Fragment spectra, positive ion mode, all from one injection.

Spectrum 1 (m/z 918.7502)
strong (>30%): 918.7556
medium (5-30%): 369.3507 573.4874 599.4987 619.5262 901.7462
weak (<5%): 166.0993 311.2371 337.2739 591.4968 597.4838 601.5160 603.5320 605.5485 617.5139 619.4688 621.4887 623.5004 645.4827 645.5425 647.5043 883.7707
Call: [M+NH4]+ of TG 56:9, C59H96O6 (rule-based lipid annotation). Only the total of carbons and double bonds is known. RT = 9.9 min.
Fragment ions: 311.2371 C22H31O+; 337.2739 C21H37O3+; 369.3507 C27H45+; 573.4874 C37H65O4+; 591.4968 C37H67O5+; 601.5160 C39H69O4+; 603.5320 C39H71O4+; 605.5485 C39H73O4+; 617.5139 C39H69O5+; 619.5262 C39H71O5+; 621.4887 C41H65O4+; 623.5004 C41H67O4+; 645.5425 C41H73O5+; 647.5043 C43H67O4+; 918.7556 C59H100NO6+ precursor

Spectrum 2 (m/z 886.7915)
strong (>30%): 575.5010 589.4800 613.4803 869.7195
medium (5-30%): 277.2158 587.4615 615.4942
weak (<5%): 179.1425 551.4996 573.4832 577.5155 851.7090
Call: Unassigned. RT = 9.3 min

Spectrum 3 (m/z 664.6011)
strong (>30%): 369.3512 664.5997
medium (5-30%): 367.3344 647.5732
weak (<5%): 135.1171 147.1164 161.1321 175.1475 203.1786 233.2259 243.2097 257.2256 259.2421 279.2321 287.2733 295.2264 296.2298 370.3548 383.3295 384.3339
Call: cholesteryl ester; CE 18:3; C45H74O2; [M+NH4]+. RT = 9.4 min.
Fragment ions: 367.3344 C27H43+; 369.3512 C27H45+; 647.5732 C45H75O2+ (NH3 lost); 664.5997 C45H78NO2+ precursor

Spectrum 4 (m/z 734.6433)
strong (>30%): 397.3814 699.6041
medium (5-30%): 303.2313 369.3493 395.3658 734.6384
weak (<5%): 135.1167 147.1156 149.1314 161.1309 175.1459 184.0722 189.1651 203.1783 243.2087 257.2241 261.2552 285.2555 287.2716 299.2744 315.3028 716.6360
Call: C49H84NO3+; most likely C49H80O3 as [M+NH4]+. No structure assigned. Likely class: Steroids and steroid derivatives. Confidence 0.96. RT = 9.6 min.
Possible structures for C49H80O3 [M+NH4]+ (probability): CCCCCC=CCC=CCC=CC=CC(O)CCCC(=O)OC1CCC2(C)C(=CCC3C2CCC2(C)C(C(C)CCC(CC)C(C)C)CCC32)C1 (in silico): 0.06; CCCCCC(O)C=CC=CCC=CCC=CCCCC(=O)OC1CCC2(C)C(=CCC3C2CCC2(C)C(C(C)CCC(CC)C(C)C)CCC32)C1 (in silico): 0.04; none of these: 0.90
Fragment ions: 303.2313 C20H31O2+; 395.3658 C29H47+; 397.3814 C29H49+; 699.6041 C49H79O2+ (H2O + NH3 lost); 734.6384 C49H84NO3+ precursor

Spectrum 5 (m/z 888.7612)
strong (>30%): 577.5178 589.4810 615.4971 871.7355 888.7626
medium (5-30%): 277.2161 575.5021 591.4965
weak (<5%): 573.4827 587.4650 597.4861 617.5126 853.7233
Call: C55H102NO7+; most likely C55H98O7 as [M+NH4]+. No structure assigned. Likely class: Glycerolipids. Confidence 1.00. RT = 9.5 min.
Fragment ions: 277.2161 C18H29O2+; 575.5021 C37H67O4+; 577.5178 C37H69O4+; 589.4810 C37H65O5+; 591.4965 C37H67O5+; 615.4971 C39H67O5+; 853.7233 C55H97O6+ (H2O + NH3 lost); 871.7355 C55H99O7+ (NH3 lost); 888.7626 C55H102NO7+ precursor

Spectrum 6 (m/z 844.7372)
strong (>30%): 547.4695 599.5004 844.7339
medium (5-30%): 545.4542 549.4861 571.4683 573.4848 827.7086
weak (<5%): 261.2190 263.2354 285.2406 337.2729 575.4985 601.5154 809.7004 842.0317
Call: [M+NH4]+ of TG 50:4, C53H94O6 (rule-based lipid annotation). Only the total of carbons and double bonds is known. RT = 10.0 min.
Fragment ions: 545.4542 C35H61O4+; 547.4695 C35H63O4+; 549.4861 C35H65O4+; 573.4848 C37H65O4+; 599.5004 C39H67O4+; 827.7086 C53H95O6+ (NH3 lost); 844.7339 C53H98NO6+ precursor

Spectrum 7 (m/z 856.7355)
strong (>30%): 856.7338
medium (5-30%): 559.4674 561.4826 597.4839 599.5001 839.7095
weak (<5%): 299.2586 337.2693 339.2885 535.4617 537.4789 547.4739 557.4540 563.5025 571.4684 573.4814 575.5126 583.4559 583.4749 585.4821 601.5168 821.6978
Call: Level 3: TG 51:5 | C54H94O6 | [M+NH4]+. RT = 10.0 min.
Fragment ions: 299.2586 C18H35O3+; 339.2885 C21H39O3+; 547.4739 C35H63O4+; 557.4540 C36H61O4+; 563.5025 C36H67O4+; 583.4749 C38H63O4+; 599.5001 C39H67O4+; 601.5168 C39H69O4+; 821.6978 C54H93O5+ (H2O + NH3 lost); 839.7095 C54H95O6+ (NH3 lost); 856.7338 C54H98NO6+ precursor

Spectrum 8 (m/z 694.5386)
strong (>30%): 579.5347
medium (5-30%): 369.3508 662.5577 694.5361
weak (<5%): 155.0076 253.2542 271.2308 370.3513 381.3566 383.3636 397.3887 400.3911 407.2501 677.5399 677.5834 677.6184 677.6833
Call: Not annotated. RT = 9.7 min

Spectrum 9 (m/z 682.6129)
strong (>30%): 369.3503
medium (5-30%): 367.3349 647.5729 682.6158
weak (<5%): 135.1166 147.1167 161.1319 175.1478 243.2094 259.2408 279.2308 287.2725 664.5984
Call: [M+NH4]+ of CE 18:2;O, C45H76O3. Confidence 0.96. RT = 9.2 min.
Fragment ions: 367.3349 C27H43+; 369.3503 C27H45+; 647.5729 C45H75O2+ (H2O + NH3 lost); 682.6158 C45H80NO3+ precursor

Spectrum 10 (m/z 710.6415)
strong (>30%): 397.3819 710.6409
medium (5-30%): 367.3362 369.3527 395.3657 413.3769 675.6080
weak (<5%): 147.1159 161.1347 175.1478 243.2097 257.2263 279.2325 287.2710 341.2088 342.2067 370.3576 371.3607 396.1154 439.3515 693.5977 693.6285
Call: C47H84NO3+; most likely C47H80O3 as [M+NH4]+. No structure assigned. Likely class: Steroids and steroid derivatives. Confidence 0.97. RT = 9.6 min.
Possible structures for C47H80O3 [M+NH4]+ (probability): CCC=CCC=CCC=CCCCCCCCC(=O)OC1(O)CCCC2CCC3C4CCC(C(C)CCC(CC)C(C)C)C4(C)CCC3C21C: 0.07; CCCCCC=CC=CC(O)CCCCCCCC(=O)OC1CCC2(C)C(=CCC3C2CCC2(C)C(C(C)CCC(CC)C(C)C)CCC32)C1 (in silico): 0.06; CCCCCC(O)C=CC=CCCCCCCCC(=O)OC1CCC2(C)C(=CCC3C2CCC2(C)C(C(C)CCC(CC)C(C)C)CCC32)C1 (in silico): 0.05; CCCCCC1OC1CC=CCCCCCCCC(=O)OC1CCC2(C)C(=CCC3C2CCC2(C)C(C(C)CCC(CC)C(C)C)CCC32)C1 (in silico): 0.04; none of these: 0.78
Fragment ions: 367.3362 C27H43+; 369.3527 C27H45+; 395.3657 C29H47+; 397.3819 C29H49+; 413.3769 C29H49O+; 675.6080 C47H79O2+ (H2O + NH3 lost); 710.6409 C47H84NO3+ precursor

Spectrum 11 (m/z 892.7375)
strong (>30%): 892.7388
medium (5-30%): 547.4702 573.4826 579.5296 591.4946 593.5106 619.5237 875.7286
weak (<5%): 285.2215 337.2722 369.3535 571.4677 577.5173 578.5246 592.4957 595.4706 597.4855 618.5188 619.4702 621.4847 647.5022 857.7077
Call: [M+NH4]+ of TG 54:8, C57H94O6 (rule-based lipid annotation). RT = 9.8 min.
Fragment ions: 285.2215 C20H29O+; 337.2722 C21H37O3+; 369.3535 C27H45+; 547.4702 C35H63O4+; 577.5173 C37H69O4+; 593.5106 C37H69O5+; 595.4706 C39H63O4+; 597.4855 C39H65O4+; 619.4702 C41H63O4+; 621.4847 C41H65O4+; 647.5022 C43H67O4+; 892.7388 C57H98NO6+ precursor

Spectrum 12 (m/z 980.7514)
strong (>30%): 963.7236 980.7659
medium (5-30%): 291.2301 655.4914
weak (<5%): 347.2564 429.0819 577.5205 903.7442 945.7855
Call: Unknown. RT = 9.7 min

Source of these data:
Source: Rattus norvegicus
Sample metadata: feeding state: Fed; treatment: caloric restriction 40%; method: reversed phase LC-QTOF; material: plasma; time: 52 weeks of diet; genotype: high capacity runner
Title: Metabolomics Workbench ST000758 - GNPS - Effects of caloric restriction in HCR/LCR rats
Repository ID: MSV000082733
